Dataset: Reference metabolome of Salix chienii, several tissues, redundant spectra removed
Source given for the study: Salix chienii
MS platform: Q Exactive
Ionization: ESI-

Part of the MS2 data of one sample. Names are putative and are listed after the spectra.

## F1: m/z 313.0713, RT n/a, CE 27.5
strong (>30%): 253.0502 [C15H9O4- (piece *C1C(=O)c2c(O)cc(O)cc2OC1c1ccccc1)] 313.0713 [precursor]
medium (5-30%): 59.0137 [C2H3O2- acetate or sugar cross-ring ion] 63.0239 [C5H3-] 209.0602 254.0537 271.0604
weak (<5%): 65.0032 [C4HO-] 85.0294 107.0138 121.0296 143.0499 [C10H7O-] 145.0293 [C9H5O2-] 197.0603 [C13H9O2-] 253.0933
## F2: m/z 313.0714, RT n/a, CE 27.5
strong (>30%): 121.0294 [C7H5O2-]
medium (5-30%): 225.0553 [C14H9O3- (C3H4O3 lost)] 313.0713 [precursor]
weak (<5%): 122.0328 181.0657 [C13H9O-]
## F3: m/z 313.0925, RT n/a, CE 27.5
strong (>30%): 85.0294 [C4H5O2-]
medium (5-30%): 57.0344 [C3H5O-] 59.0137 [C2H3O2-] 71.0138 [C3H3O2-] 93.0345 [C6H5O-] 121.0294 [C7H5O2-] 129.0193 [C5H5O4-] 147.0298 [C5H7O5-] 151.0400 [C8H7O3-] 191.0195 [C6H7O7-] 313.0921 [precursor]
weak (<5%): 55.0187 73.0295 75.0085 83.0137 84.0214 86.0327 101.0243 [C4H5O3-] 103.0036 111.0086
## F4: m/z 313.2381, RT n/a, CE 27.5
strong (>30%): 59.0137 [C2H3O2-] 271.2275 [C16H31O3- (C2H2O lost)]
medium (5-30%): 91.0220 253.2167 [C16H29O2- (C2H4O2 lost)] 313.2379 [precursor]
weak (<5%): 74.9908 272.2315
## F5: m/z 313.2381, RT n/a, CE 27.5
strong (>30%): 59.0137 [C2H3O2-] 271.2275 [C16H31O3- (C2H2O lost)]
medium (5-30%): 253.2168 [C16H29O2- (C2H4O2 lost)] 313.2382 [precursor]
weak (<5%): 272.2316
## F6: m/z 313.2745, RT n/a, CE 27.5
strong (>30%): 313.2744 [precursor]
weak (<5%): 59.0137 [C2H3O2-] 85.0294 [C4H5O2-] 253.2168 [C16H29O2- (C3H8O lost)] 267.2686 [C18H35O- (CH2O2 lost)] 271.2277 [C16H31O3- (C3H6 lost)] 295.2636 [C19H35O2- (H2O lost)] 311.2581
## F7: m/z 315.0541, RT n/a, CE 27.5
strong (>30%): 120.9965 [C3H5O3S-]
medium (5-30%): 134.0374 [C8H6O2-•] 149.0608 [C9H9O2-] 193.0506 [C10H9O4-]
weak (<5%): 121.9998
## F8: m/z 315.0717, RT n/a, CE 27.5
strong (>30%): 108.0216 [C6H4O2-•] 109.0295 [C6H5O2-] 152.0113 [C7H4O4-•] 153.0192 [C7H5O4-] 315.0717 [precursor]
weak (<5%): 69.9150 85.0293
## F9: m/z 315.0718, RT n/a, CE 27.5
strong (>30%): 108.0216 [C6H4O2-•] 152.0113 [C7H4O4-•] 315.0718 [precursor]
medium (5-30%): 109.0298 [C6H5O2-] 153.0193 [C7H5O4-]
weak (<5%): 71.0137 85.0294 165.0193
## F10: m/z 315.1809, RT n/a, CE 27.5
strong (>30%): 125.0971 [C8H13O-] 187.0975 [C9H15O4-] 315.1808 [precursor]
medium (5-30%): 59.0137 [C2H3O2-] 97.0658 [C6H9O-] 111.0819 [C7H11O-] 123.0816 [C8H11O-] 126.1005 145.0867 [C7H13O3-] 235.2059 243.1963 [C14H27O3- (C2O3 lost)] 297.1706 [C16H25O5- (H2O lost)]
weak (<5%): 57.0345 83.0503 96.9601 127.0763 143.1075 169.0870 244.2003 253.1810 [C15H25O3- (CH2O3 lost)] 279.1960 297.2066
## F11: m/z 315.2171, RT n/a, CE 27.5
strong (>30%): 59.0137 [C2H3O2-] 253.2170 [C16H29O2- (CH2O3 lost)] 255.1962 [C15H27O3- (C2H4O2 lost)] 315.2178 [precursor]
medium (5-30%): 75.0087 [C2H3O3-] 235.2066 [C16H27O- (CH4O4 lost)] 297.2073 [C17H29O4- (H2O lost)]
weak (<5%): 61.9884 83.0501 108.0216 174.9922 217.0028 237.1854 256.2003 287.2226 [C16H31O4- (CO lost)] 288.2261
## F12: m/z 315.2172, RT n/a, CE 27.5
strong (>30%): 269.2119 [C16H29O3- (CH2O2 lost)] 315.2173 [precursor]
medium (5-30%): 235.2063 [C16H27O- (CH4O4 lost)] 253.2170 [C16H29O2- (CH2O3 lost)]
weak (<5%): 59.0138 [C2H3O2-] 61.9882 217.0027 223.2065 225.2216 251.2018 [C16H27O2- (CH2O2 + H2O lost)] 254.2202 270.2155 279.1958 297.2065 [C17H29O4- (H2O lost)]
## F13: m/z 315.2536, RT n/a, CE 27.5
strong (>30%): 315.2534 [precursor]
medium (5-30%): 239.2374 [C16H31O- (C2H4O3 lost)] 269.2482 [C17H33O2- (CH2O2 lost)]
weak (<5%): 59.0136 [C2H3O2-] 61.9884 95.0502 [C6H7O-] 127.1122 [C8H15O-] 141.1283 [C9H17O-] 171.1033 217.0027 217.0721 237.2215 240.2411 267.2324 [C17H31O2- (CH4O2 lost)] 268.2361 270.2520 278.1131 297.2437 [C18H33O3- (H2O lost)] 313.2381
## F14: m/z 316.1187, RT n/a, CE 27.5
strong (>30%): 130.0661 [C9H8N-] 210.0768 [C10H12NO4-]
medium (5-30%): 72.9930 [C2HO3-] 92.0504 [C6H6N-] 120.0454 [C7H6NO-] 128.0506 [C9H6N-] 211.0803 316.1181 [precursor]
weak (<5%): 99.0087 118.0663 131.0694 192.0664
## F15: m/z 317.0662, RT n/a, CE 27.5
strong (>30%): 271.0608 [C15H11O5- (CH2O2 lost)] 299.0553 [C16H11O6- (H2O lost)] 317.0659 [precursor]
medium (5-30%): 72.9930 [C2HO3-] 83.0502 [C5H7O-] 111.0450 [C6H7O2-] 155.0348 [C7H7O4-] 181.0657 [C13H9O-] 193.0658 [C14H9O-] 199.0758 211.0412 [C13H7O3-] 211.0762 [C14H11O2-] 237.0556 [C15H9O3- (CH4O4 lost)] 255.0659 [C15H11O4- (CH2O3 lost)] 281.0449 [C16H9O5- (2 H2O lost)]
weak (<5%): 59.0136 [C2H3O2-] 71.0136 [C3H3O2-] 81.0342 [C5H5O-] 85.0296 93.0345 101.0239 137.0246 159.0449 [C10H7O2-] 165.0186 167.0496 [C12H7O-] 183.0812 [C13H11O-] 194.0687 209.0609 [C14H9O2-] 212.0795 225.0548 227.0712 [C14H11O3- (C2H2O4 lost)] 243.0655 256.0674 272.0653 273.0766 [C15H13O5- (CO2 lost)] 300.0580
## F16: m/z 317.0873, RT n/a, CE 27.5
strong (>30%): 83.0502 [C5H7O-] 111.0451 [C6H7O2-] 155.0350 [C7H7O4-]
medium (5-30%): 59.0137 [C2H3O2-] 71.0138 [C3H3O2-] 73.0293 [C3H5O2-] 81.0345 [C5H5O-] 85.0294 [C4H5O2-] 93.0344 [C6H5O-] 101.0244 [C4H5O3-] 113.0245 [C5H5O3-] 127.0400 [C6H7O3-] 129.0557 [C6H9O3-] 137.0243 [C7H5O3-] 161.0457 [C6H9O5-] 173.0453 [C7H9O5-] 197.0455 [C9H9O5-] 273.1242 317.0855 [precursor]
weak (<5%): 69.0345 83.0140 84.0534 95.0136 99.0088 101.0608 [C5H9O2-] 109.0293 [C6H5O2-] 112.0482 123.0451 125.0610 156.0385 255.1142 287.0921 299.0776
## F17: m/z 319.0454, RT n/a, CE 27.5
strong (>30%): 139.0400 [C7H7O3-] 183.0297 [C8H7O5-]
medium (5-30%): 71.0501 85.0294 [C4H5O2-] 95.0502 97.0294 [C5H5O2-] 109.0294 [C6H5O2-] 153.0193 [C7H5O4-] 165.0191 [C8H5O4-]
weak (<5%): 59.0138 [C2H3O2-] 71.0136 96.9600 101.0607 115.0399 125.0243 137.0241 140.0437 145.0293 184.0333 191.0194 193.0135
## F18: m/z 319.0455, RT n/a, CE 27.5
strong (>30%): 139.0400 [C7H7O3-] 183.0296 [C8H7O5-]
medium (5-30%): 71.0501 95.0502 97.0294 [C5H5O2-] 109.0295 [C6H5O2-] 153.0192 [C7H5O4-] 165.0192 [C8H5O4-]
weak (<5%): 115.0400 137.0244 140.0430 184.0332

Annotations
F1 (313.0713): Putatively [(2S,3S)-5,7-dihydroxy-4-oxo-2-phenyl-2,3-dihydrochromen-3-yl] acetate (C17H14O6, [M-H]-): C1(=O)c2c(O)cc(O)cc2OC(c2ccccc2)C1OC(C)=O. Belongs to Flavonoids.
F2 (313.0714): Ion C17H13O6-, likely [M-H]- of C17H14O6; structure open.
F3 (313.0925): Ion C14H17O8-, likely [M-H]- of C14H18O8; structure open. Likely class: Organooxygen compounds.
F4 (313.2381): Ion C18H33O4-, likely [M-H]- of C18H34O4; structure open. Likely class: Fatty Acyls.
Candidates for C18H34O4 [M-H]-, with the chance of each: 11-acetyloxyhexadecanoic acid, CCCCCC(CCCCCCCCCC(=O)O)OC(C)=O: 10%; 8-acetyloxyhexadecanoic acid, CCCCCCCCC(CCCCCCC(=O)O)OC(C)=O: 10%; 7-acetyloxyhexadecanoic acid, CCCCCCCCCC(CCCCCC(=O)O)OC(C)=O: 8%; 9-acetyloxyhexadecanoic acid, CCCCCCCC(CCCCCCCC(=O)O)OC(C)=O: 7%; none of these: 65%
F5 (313.2381): Ion C18H33O4-, likely [M-H]- of C18H34O4; structure open. Likely class: Fatty Acyls.
Candidates for C18H34O4 [M-H]-, with the chance of each: 11-acetyloxyhexadecanoic acid, CCCCCC(CCCCCCCCCC(=O)O)OC(C)=O: 10%; 8-acetyloxyhexadecanoic acid, CCCCCCCCC(CCCCCCC(=O)O)OC(C)=O: 10%; 7-acetyloxyhexadecanoic acid, CCCCCCCCCC(CCCCCC(=O)O)OC(C)=O: 8%; 9-acetyloxyhexadecanoic acid, CCCCCCCC(CCCCCCCC(=O)O)OC(C)=O: 7%; none of these: 65%
F6 (313.2745): Ion formula C19H37O3-; adduct and structure open. Likely class: Fatty Acyls.
F7 (315.0541): Ion C13H15O7S-, likely [M-H]- of C13H16O7S; structure open.
Candidates for C13H16O7S [M-H]-, with the chance of each: COc1cc(C(CC(=O)O)SCC(O)C(=O)O)ccc1O (in silico): 16%; none of these: 84%
F8 (315.0717): Ion C13H15O9-, likely [M-H]- of C13H16O9; structure open. Likely class: Organooxygen compounds.
Candidates for C13H16O9 [M-H]-, with the chance of each: gentisic acid 5-O-beta-glucoside, O=C(O)c1cc(OC2OC(CO)C(O)C(O)C2O)ccc1O: 15%; Protocatechuic acid 4-O-beta-glucoside, O=C(O)c1ccc(OC2OC(CO)C(O)C(O)C2O)c(O)c1: 4%; 2,3-dihydroxybenzoic acid 3-O-glucoside, O=C(O)c1cccc(OC2OC(CO)C(O)C(O)C2O)c1O: 3%; 2,5-dihydroxybenzoic acid 2-O-glucoside, O=C(O)c1cc(O)ccc1OC1OC(CO)C(O)C(O)C1O: 3%; none of these: 75%
F9 (315.0718): Ion C13H15O9-, likely [M-H]- of C13H16O9; structure open. Likely class: Organooxygen compounds.
Candidates for C13H16O9 [M-H]-, with the chance of each: gentisic acid 5-O-beta-glucoside, O=C(O)c1cc(OC2OC(CO)C(O)C(O)C2O)ccc1O: 15%; Protocatechuic acid 4-O-beta-glucoside, O=C(O)c1ccc(OC2OC(CO)C(O)C(O)C2O)c(O)c1: 4%; 2,3-dihydroxybenzoic acid 3-O-glucoside, O=C(O)c1cccc(OC2OC(CO)C(O)C(O)C2O)c1O: 3%; 2,5-dihydroxybenzoic acid 2-O-glucoside, O=C(O)c1cc(O)ccc1OC1OC(CO)C(O)C(O)C1O: 3%; none of these: 75%
F10 (315.1809): Ion C16H27O6-, likely [M-H]- of C16H28O6; structure open. Likely class: Fatty Acyls.
Candidates for C16H28O6 [M-H]-, with the chance of each: O=C(O)CCCCCC1COOC2(CCCCCC2)OOC1: 7%; O=C(O)CCCCCCCC(=O)OCCCCCCC(=O)O (in silico): 5%; none of these: 88%
F11 (315.2171): Ion formula C17H31O5-; adduct and structure open. Likely class: Fatty Acyls.
F12 (315.2172): Ion formula C17H31O5-; adduct and structure open. Likely class: Fatty Acyls.
F13 (315.2536): Ion formula C18H35O4-; adduct and structure open. Likely class: Fatty Acyls.
F14 (316.1187): Ion formula probably C17H18NO5-.
Candidates for C17H19NO5 [M-H]-, with the chance of each: N-[(4-hydroxyphenyl)methyl]-3,4,5-trimethoxybenzamide, COc1cc(C(=O)NCc2ccc(O)cc2)cc(OC)c1OC: 16%; none of these: 84%
F15 (317.0662): Ion formula C16H13O7-; adduct and structure open.
F16 (317.0873): Ion C13H17O9-, likely [M-H]- of C13H18O9; structure open.
F17 (319.0454): Ion C15H11O8-, likely [M-H]- of C15H12O8; structure open. Likely class: Depsides and depsidones.
F18 (319.0455): Ion C15H11O8-, likely [M-H]- of C15H12O8; structure open. Likely class: Depsides and depsidones.
